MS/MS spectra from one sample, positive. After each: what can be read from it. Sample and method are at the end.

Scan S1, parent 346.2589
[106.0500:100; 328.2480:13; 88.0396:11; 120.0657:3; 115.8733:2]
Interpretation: C18H36NO5+; most likely C18H35NO5 as [M+H]+. No structure assigned. Class: Carboxylic acids and derivatives. Observed at 250 s.
Annotated peaks: 328.2480 = C18H34NO4+ (loss of H2O); 106.0500 = C3H8NO3+; 88.0396 = C3H6NO2+

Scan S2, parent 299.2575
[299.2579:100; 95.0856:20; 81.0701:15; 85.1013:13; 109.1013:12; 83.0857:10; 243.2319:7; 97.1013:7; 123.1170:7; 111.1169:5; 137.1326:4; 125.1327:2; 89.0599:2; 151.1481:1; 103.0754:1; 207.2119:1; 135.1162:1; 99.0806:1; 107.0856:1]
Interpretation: Ion formula C18H35O3+; adduct and structure open. Observed at 293 s.
Annotated peaks: 299.2579 = C18H35O3+ (precursor); 243.2319 = C15H31O2+ (loss of C3H4O); 151.1481 = C11H19+; 137.1326 = C10H17+; 125.1327 = C9H17+; 123.1170 = C9H15+; 111.1169 = C8H15+; 109.1013 = C8H13+; 103.0754 = C5H11O2+; 97.1013 = C7H13+; 95.0856 = C7H11+; 85.1013 = C6H13+; 83.0857 = C6H11+; 81.0701 = C6H9+

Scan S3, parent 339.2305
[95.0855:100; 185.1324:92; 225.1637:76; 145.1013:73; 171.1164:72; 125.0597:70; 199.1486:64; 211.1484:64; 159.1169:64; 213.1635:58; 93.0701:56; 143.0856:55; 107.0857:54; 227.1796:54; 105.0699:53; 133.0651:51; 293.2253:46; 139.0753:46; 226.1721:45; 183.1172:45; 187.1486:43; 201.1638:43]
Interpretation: Ion formula C23H31O2+; adduct and structure open. Observed at 295 s.
Annotated peaks: 227.1796 = C17H23+; 226.1721 = C17H22+•; 225.1637 = C17H21+; 213.1635 = C16H21+; 211.1484 = C16H19+; 201.1638 = C15H21+; 199.1486 = C15H19+; 187.1486 = C14H19+; 185.1324 = C14H17+; 183.1172 = C14H15+; 171.1164 = C13H15+; 159.1169 = C12H15+; 145.1013 = C11H13+; 143.0856 = C11H11+; 139.0753 = C8H11O2+; 133.0651 = C9H9O+; 125.0597 = C7H9O2+; 107.0857 = C8H11+; 105.0699 = C8H9+; 95.0855 = C7H11+; 93.0701 = C7H9+

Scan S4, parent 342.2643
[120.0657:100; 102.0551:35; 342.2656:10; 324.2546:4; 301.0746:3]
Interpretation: Ion formula C19H36NO4+; adduct and structure open. Class: Carboxylic acids and derivatives. Observed at 247 s.
Annotated peaks: 342.2656 = C19H36NO4+ (precursor); 120.0657 = C4H10NO3+; 102.0551 = C4H8NO2+

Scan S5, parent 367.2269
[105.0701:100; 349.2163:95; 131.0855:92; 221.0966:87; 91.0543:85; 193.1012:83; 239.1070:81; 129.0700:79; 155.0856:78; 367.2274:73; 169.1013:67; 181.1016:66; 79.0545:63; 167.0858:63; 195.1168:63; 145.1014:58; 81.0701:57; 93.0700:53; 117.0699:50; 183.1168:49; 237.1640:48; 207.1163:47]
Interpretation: Ion formula C24H31O3+; adduct and structure open. Observed at 270 s.
Annotated peaks: 367.2274 = C24H31O3+ (precursor); 349.2163 = C24H29O2+ (loss of H2O); 239.1070 = C16H15O2+; 237.1640 = C18H21+; 221.0966 = C16H13O+; 207.1163 = C16H15+; 195.1168 = C15H15+; 193.1012 = C15H13+; 183.1168 = C14H15+; 181.1016 = C14H13+; 169.1013 = C13H13+; 167.0858 = C13H11+; 155.0856 = C12H11+; 145.1014 = C11H13+; 131.0855 = C10H11+; 129.0700 = C10H9+; 117.0699 = C9H9+; 105.0701 = C8H9+; 93.0700 = C7H9+; 91.0543 = C7H7+; 81.0701 = C6H9+; 79.0545 = C6H7+

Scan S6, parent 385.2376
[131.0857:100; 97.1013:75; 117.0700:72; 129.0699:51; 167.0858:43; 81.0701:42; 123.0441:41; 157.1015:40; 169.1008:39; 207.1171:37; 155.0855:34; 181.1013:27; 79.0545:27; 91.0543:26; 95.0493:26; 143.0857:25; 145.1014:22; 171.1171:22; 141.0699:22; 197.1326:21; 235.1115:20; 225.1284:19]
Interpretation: Ion formula C24H33O4+; adduct and structure open. Observed at 261 s.
Annotated peaks: 225.1284 = C16H17O+; 207.1171 = C16H15+; 197.1326 = C15H17+; 181.1013 = C14H13+; 171.1171 = C13H15+; 169.1008 = C13H13+; 167.0858 = C13H11+; 157.1015 = C12H13+; 155.0855 = C12H11+; 145.1014 = C11H13+; 143.0857 = C11H11+; 141.0699 = C11H9+; 131.0857 = C10H11+; 129.0699 = C10H9+; 123.0441 = C7H7O2+; 117.0700 = C9H9+; 97.1013 = C7H13+; 95.0493 = C6H7O+; 91.0543 = C7H7+; 81.0701 = C6H9+; 79.0545 = C6H7+

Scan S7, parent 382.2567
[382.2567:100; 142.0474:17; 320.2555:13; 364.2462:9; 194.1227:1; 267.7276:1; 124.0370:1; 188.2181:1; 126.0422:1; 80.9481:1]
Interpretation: C19H37NNaO5+; most likely C19H37NO5 as [M+Na]+. No structure assigned. Class: Carboxylic acids and derivatives. Observed at 257 s.
Annotated peaks: 382.2567 = C19H37NNaO5+ (precursor); 364.2462 = C19H35NNaO4+ (loss of H2O); 320.2555 = C18H35NNaO2+ (loss of CH2O3); 142.0474 = C4H9NNaO3+; 124.0370 = C4H7NNaO2+
Ranked candidates for C19H37NO5 [M+Na]+: 14% CCCCCCCCCCCCC(O)CC(=O)NC(C(=O)O)C(C)O (in silico); 86% other

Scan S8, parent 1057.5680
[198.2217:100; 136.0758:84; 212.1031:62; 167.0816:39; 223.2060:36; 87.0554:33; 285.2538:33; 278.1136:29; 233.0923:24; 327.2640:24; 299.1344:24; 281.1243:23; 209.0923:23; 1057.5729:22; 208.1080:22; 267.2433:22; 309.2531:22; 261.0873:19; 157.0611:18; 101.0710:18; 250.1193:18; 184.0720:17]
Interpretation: Ion formula C49H77N12O14+; adduct and structure open. Observed at 252 s.
Annotated peaks: 1057.5729 = C49H77N12O14+ (precursor); 327.2640 = C18H35N2O3+; 309.2531 = C18H33N2O2+; 285.2538 = C16H33N2O2+; 278.1136 = C13H16N3O4+; 267.2433 = C16H31N2O+; 261.0873 = C13H13N2O4+; 250.1193 = C12H16N3O3+; 233.0923 = C12H13N2O3+; 223.2060 = C15H27O+; 212.1031 = C9H14N3O3+; 209.0923 = C10H13N2O3+; 208.1080 = C10H14N3O2+; 198.2217 = C13H28N+; 184.0720 = C7H10N3O3+; 167.0816 = C8H11N2O2+; 157.0611 = C6H9N2O3+; 136.0758 = C8H10NO+; 101.0710 = C4H9N2O+; 87.0554 = C3H7N2O+

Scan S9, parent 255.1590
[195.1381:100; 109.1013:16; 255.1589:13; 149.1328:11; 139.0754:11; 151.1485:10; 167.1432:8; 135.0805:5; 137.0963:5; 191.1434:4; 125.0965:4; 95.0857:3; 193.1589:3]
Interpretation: Ion formula C14H23O4+; adduct and structure open. Observed at 251 s.
Annotated peaks: 255.1589 = C14H23O4+ (precursor); 195.1381 = C12H19O2+ (loss of C2H4O2); 167.1432 = C11H19O+ (loss of C3H4O3); 151.1485 = C11H19+; 149.1328 = C11H17+; 139.0754 = C8H11O2+; 137.0963 = C9H13O+; 135.0805 = C9H11O+; 109.1013 = C8H13+

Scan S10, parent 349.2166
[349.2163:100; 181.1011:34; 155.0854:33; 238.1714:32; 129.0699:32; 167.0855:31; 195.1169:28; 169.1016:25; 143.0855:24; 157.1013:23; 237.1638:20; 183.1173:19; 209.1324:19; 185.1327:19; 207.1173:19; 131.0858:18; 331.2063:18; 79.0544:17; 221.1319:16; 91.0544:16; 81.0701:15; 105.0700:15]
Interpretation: Ion formula C24H29O2+; adduct and structure open. May be an in-source fragment of S5. Observed at 270 s.
Annotated peaks: 349.2163 = C24H29O2+ (precursor); 331.2063 = C24H27O+ (loss of H2O); 238.1714 = C18H22+•; 237.1638 = C18H21+; 221.1319 = C17H17+; 209.1324 = C16H17+; 207.1173 = C16H15+; 195.1169 = C15H15+; 185.1327 = C14H17+; 183.1173 = C14H15+; 181.1011 = C14H13+; 169.1016 = C13H13+; 167.0855 = C13H11+; 157.1013 = C12H13+; 155.0854 = C12H11+; 143.0855 = C11H11+; 131.0858 = C10H11+; 129.0699 = C10H9+; 105.0700 = C8H9+; 91.0544 = C7H7+; 81.0701 = C6H9+; 79.0544 = C6H7+

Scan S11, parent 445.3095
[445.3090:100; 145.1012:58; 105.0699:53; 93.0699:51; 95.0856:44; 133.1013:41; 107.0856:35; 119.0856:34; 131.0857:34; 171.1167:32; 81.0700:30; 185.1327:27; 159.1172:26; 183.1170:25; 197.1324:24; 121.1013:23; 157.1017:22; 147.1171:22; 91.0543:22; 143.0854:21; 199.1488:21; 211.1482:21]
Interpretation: Ion formula probably C31H41O2+. Observed at 304 s.
Annotated peaks: 445.3090 = C31H41O2+ (precursor); 211.1482 = C16H19+; 199.1488 = C15H19+; 197.1324 = C15H17+; 185.1327 = C14H17+; 183.1170 = C14H15+; 171.1167 = C13H15+; 159.1172 = C12H15+; 157.1017 = C12H13+; 147.1171 = C11H15+; 145.1012 = C11H13+; 143.0854 = C11H11+; 133.1013 = C10H13+; 131.0857 = C10H11+; 121.1013 = C9H13+; 119.0856 = C9H11+; 107.0856 = C8H11+; 105.0699 = C8H9+; 95.0856 = C7H11+; 93.0699 = C7H9+; 91.0543 = C7H7+; 81.0700 = C6H9+

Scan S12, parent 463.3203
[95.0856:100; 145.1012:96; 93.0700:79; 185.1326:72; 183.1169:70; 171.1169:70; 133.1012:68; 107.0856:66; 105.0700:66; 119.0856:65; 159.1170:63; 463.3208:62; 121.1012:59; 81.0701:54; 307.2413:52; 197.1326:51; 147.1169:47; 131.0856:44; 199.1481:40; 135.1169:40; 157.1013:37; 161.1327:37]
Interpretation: Ion formula probably C31H43O3+. Observed at 297 s.
Annotated peaks: 463.3208 = C31H43O3+ (precursor); 307.2413 = C23H31+; 199.1481 = C15H19+; 197.1326 = C15H17+; 185.1326 = C14H17+; 183.1169 = C14H15+; 171.1169 = C13H15+; 161.1327 = C12H17+; 159.1170 = C12H15+; 157.1013 = C12H13+; 147.1169 = C11H15+; 145.1012 = C11H13+; 135.1169 = C10H15+; 133.1012 = C10H13+; 131.0856 = C10H11+; 121.1012 = C9H13+; 119.0856 = C9H11+; 107.0856 = C8H11+; 105.0700 = C8H9+; 95.0856 = C7H11+; 93.0700 = C7H9+; 81.0701 = C6H9+

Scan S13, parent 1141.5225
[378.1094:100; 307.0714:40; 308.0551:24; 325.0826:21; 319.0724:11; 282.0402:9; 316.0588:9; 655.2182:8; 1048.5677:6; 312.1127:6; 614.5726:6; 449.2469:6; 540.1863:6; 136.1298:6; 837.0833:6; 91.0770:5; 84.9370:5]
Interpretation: Unknown. Observed at 250 s.

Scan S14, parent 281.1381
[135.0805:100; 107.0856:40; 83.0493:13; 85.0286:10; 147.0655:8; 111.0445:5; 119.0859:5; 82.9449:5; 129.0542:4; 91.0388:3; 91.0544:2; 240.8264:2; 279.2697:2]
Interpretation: Ion formula C15H21O5+; adduct and structure open. Observed at 290 s.
Annotated peaks: 147.0655 = C6H11O4+; 135.0805 = C9H11O+; 129.0542 = C6H9O3+; 119.0859 = C9H11+; 111.0445 = C6H7O2+; 107.0856 = C8H11+; 85.0286 = C4H5O2+; 83.0493 = C5H7O+
Ranked candidates for C15H22O6 [M+H-H2O]+: 9% Cc1ccc(C2OC(CO)C(O)C(C(O)CO)O2)cc1C; 5% Cc1ccc(C2OCC(O)C(C(O)C(O)CO)O2)c(C)c1; 86% other

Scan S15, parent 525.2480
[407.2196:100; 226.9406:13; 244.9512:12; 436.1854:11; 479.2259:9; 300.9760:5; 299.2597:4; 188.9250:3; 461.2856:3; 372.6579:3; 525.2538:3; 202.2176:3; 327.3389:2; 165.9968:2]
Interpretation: Unassigned. Observed at 295 s.

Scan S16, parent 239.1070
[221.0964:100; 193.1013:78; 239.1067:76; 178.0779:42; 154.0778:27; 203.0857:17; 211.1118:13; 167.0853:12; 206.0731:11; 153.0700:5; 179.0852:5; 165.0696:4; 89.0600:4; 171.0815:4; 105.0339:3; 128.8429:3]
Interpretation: Ion formula C16H15O2+; adduct and structure open. Observed at 284 s.
Annotated peaks: 239.1067 = C16H15O2+ (precursor); 221.0964 = C16H13O+ (loss of H2O); 211.1118 = C15H15O+ (loss of CO); 206.0731 = C15H10O+•; 203.0857 = C16H11+ (loss of 2 H2O); 193.1013 = C15H13+ (loss of CH2O2); 179.0852 = C14H11+ (loss of C2H4O2); 178.0779 = C14H10+•; 167.0853 = C13H11+ (loss of C3H4O2); 165.0696 = C13H9+ (loss of C3H6O2); 154.0778 = C12H10+•; 153.0700 = C12H9+ (loss of C4H6O2)

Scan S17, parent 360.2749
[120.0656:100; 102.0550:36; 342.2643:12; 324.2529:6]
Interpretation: C19H38NO5+; most likely C19H37NO5 as [M+H]+. No structure assigned. Class: Carboxylic acids and derivatives. Observed at 256 s.
Annotated peaks: 342.2643 = C19H36NO4+ (loss of H2O); 324.2529 = C19H34NO3+ (loss of 2 H2O); 120.0656 = C4H10NO3+; 102.0550 = C4H8NO2+
Ranked candidates for C19H37NO5 [M+H]+: 9% CC(O)C(NC(=O)CCCCCCCCCCCCCCO)C(=O)O (in silico); 5% CCCCCCCCCCCCC(O)CC(=O)NC(C(=O)O)C(C)O (in silico); 3% 4-hydroxy-2-(3-hydroxypentadecanoylamino)butanoic acid, CCCCCCCCCCCCC(O)CC(=O)NC(CCO)C(=O)O (in silico); 83% other

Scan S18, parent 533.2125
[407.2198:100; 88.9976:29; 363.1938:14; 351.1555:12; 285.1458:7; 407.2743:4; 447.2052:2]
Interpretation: No annotation. Observed at 272 s.

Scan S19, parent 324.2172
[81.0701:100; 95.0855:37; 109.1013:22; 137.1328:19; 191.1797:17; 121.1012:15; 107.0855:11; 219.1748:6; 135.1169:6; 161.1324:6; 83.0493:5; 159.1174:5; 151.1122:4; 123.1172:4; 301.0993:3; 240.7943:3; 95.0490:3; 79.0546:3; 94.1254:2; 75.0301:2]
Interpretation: Ion formula C18H30NO4+; adduct and structure open. Class: Prenol lipids. Observed at 291 s.
Annotated peaks: 219.1748 = C15H23O+; 191.1797 = C14H23+; 161.1324 = C12H17+; 159.1174 = C12H15+; 151.1122 = C10H15O+; 137.1328 = C10H17+; 135.1169 = C10H15+; 123.1172 = C9H15+; 121.1012 = C9H13+; 109.1013 = C8H13+; 107.0855 = C8H11+; 95.0855 = C7H11+; 83.0493 = C5H7O+; 81.0701 = C6H9+

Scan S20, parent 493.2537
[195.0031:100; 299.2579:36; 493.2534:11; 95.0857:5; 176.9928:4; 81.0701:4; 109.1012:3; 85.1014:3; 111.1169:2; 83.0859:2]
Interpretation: Lipid LPG 15:0 (C21H43O9P, [M+Na]+); chains and positions are not fixed. Observed at 294 s.
Annotated peaks: 493.2534 = C21H43NaO9P+ (precursor); 299.2579 = C18H35O3+; 195.0031 = C3H9NaO6P+; 95.0857 = C7H11+

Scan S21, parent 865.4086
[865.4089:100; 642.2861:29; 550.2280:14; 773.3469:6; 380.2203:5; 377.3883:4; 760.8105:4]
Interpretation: No annotation. Observed at 263 s.

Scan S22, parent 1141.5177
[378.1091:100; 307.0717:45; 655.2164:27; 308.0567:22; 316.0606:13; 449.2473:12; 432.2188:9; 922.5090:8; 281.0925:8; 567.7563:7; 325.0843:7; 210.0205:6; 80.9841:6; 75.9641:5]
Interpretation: Unknown. Observed at 250 s.

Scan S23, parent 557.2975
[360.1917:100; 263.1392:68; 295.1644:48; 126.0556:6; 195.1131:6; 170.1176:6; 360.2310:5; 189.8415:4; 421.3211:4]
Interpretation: C29H41N4O7+; most likely C29H40N4O7 as [M+H]+. No structure assigned. Observed at 247 s.
Annotated peaks: 360.1917 = C19H26N3O4+; 295.1644 = C15H23N2O4+; 263.1392 = C14H19N2O3+; 195.1131 = C10H15N2O2+; 170.1176 = C9H16NO2+; 126.0556 = C6H8NO2+

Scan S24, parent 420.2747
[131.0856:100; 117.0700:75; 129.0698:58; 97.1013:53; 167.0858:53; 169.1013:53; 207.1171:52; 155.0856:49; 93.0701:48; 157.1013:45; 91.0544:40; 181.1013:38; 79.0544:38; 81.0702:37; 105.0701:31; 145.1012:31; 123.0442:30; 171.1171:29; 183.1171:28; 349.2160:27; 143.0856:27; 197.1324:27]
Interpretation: C24H38NO5+; most likely C24H34O5 as [M+NH4]+. No structure assigned. Observed at 261 s.
Annotated peaks: 349.2160 = C24H29O2+ (loss of H9NO3); 207.1171 = C16H15+; 197.1324 = C15H17+; 183.1171 = C14H15+; 181.1013 = C14H13+; 171.1171 = C13H15+; 169.1013 = C13H13+; 167.0858 = C13H11+; 157.1013 = C12H13+; 155.0856 = C12H11+; 145.1012 = C11H13+; 143.0856 = C11H11+; 131.0856 = C10H11+; 129.0698 = C10H9+; 123.0442 = C7H7O2+; 117.0700 = C9H9+; 105.0701 = C8H9+; 97.1013 = C7H13+; 93.0701 = C7H9+; 91.0544 = C7H7+; 81.0702 = C6H9+; 79.0544 = C6H7+
Ranked candidates for C24H34O5 [M+NH4]+: 45% Macrolactin A, CC1CCCC=CC=CC(O)CC(O)CC=CC=CC(O)CC=CC=CC(=O)O1; 13% Macrolactin L, CC1CCCC(O)C=CC2C(O)CC(O)CC2C=CC=CCC=CC=CC(=O)O1; 4% Macrolactin G, CC1CCCC=CC=CC(O)CC(O)CC=CC(O)C=CCC=CC=CC(=O)O1; 38% other

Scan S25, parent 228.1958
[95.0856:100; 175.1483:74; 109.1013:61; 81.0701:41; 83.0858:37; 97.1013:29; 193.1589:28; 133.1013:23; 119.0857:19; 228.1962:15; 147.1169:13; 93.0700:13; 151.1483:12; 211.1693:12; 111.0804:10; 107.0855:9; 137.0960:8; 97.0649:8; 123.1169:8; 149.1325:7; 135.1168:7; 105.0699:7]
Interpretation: Ion formula C13H26NO2+; adduct and structure open. Class: Fatty Acyls. Observed at 249 s.
Annotated peaks: 228.1962 = C13H26NO2+ (precursor); 211.1693 = C13H23O2+ (loss of NH3); 193.1589 = C13H21O+ (loss of H2O + NH3); 175.1483 = C13H19+ (loss of 2 H2O + NH3); 151.1483 = C11H19+ (loss of C2H7NO2); 149.1325 = C11H17+ (loss of C2H9NO2); 147.1169 = C11H15+ (loss of C2H11NO2); 135.1168 = C10H15+ (loss of C3H11NO2); 133.1013 = C10H13+ (loss of C3H13NO2); 123.1169 = C9H15+; 119.0857 = C9H11+; 111.0804 = C7H11O+; 109.1013 = C8H13+; 107.0855 = C8H11+; 105.0699 = C8H9+; 97.1013 = C7H13+; 97.0649 = C6H9O+; 95.0856 = C7H11+; 93.0700 = C7H9+; 83.0858 = C6H11+; 81.0701 = C6H9+

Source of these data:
Organism: Bacillus
Mass spectrometer: Q Exactive
Setting: 30 C incubation
Strain: 6639
Medium: M solid medium
Project: Bacillus 6639
MassIVE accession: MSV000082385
